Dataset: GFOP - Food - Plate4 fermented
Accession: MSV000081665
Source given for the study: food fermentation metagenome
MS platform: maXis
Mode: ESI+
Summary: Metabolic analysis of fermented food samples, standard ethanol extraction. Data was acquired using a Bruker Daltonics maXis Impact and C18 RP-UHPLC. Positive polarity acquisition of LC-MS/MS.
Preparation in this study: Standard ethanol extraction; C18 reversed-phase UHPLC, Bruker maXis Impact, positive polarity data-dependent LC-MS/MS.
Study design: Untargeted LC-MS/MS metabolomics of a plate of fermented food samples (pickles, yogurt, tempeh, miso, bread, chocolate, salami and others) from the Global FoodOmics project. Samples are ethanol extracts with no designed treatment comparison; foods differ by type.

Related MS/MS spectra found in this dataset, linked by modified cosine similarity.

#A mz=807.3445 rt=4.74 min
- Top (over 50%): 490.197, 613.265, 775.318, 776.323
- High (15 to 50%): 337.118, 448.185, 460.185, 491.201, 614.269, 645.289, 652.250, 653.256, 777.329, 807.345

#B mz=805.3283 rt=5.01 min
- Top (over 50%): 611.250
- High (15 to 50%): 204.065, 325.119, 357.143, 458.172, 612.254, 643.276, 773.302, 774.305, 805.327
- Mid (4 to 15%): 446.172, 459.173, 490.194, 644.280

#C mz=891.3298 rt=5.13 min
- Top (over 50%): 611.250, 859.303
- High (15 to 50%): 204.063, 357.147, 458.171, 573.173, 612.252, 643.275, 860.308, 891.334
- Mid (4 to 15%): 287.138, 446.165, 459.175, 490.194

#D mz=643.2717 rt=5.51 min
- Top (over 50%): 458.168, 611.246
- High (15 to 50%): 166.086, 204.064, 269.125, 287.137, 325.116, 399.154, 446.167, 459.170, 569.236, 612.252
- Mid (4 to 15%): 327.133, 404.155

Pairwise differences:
C - B: 86.001 (+C3H2O3)
B - D: 162.057 (+C6H10O5)
A - B: 2.016 (+H2)

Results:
B: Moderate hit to Ep-PxB-5, C=CC1=C(C)C(=Cc2[nH]c(C3c4[nH]c(Cc5[nH]c(C=O)c(C)c5CCOC5OC(CO)C(O)C(O)C5O)c(C)c4C(=O)C3C(=O)OC)c(CCC(=O)O)c2C)NC1=O; C41H48N4O13 as [M+H]+. The formula is firmer than the structure.
C: analog of B with +C3H2O3: C44H50N4O16 as [M+H]+ (level 3).
D: Level 3: C35H38N4O8 | [M+H]+ | Ep-PxB-6 or isomer | C=CC1=C(C)C(=Cc2[nH]c(C3c4[nH]c(Cc5[nH]c(C=O)c(C)c5CCO)c(C)c4C(=O)C3C(=O)OC)c(CCC(=O)O)c2C)NC1=O
A: Likely formula C41H50N4O13 ([M+H]+, ion C41H51N4O13+). Class: Tetrapyrroles and derivatives.
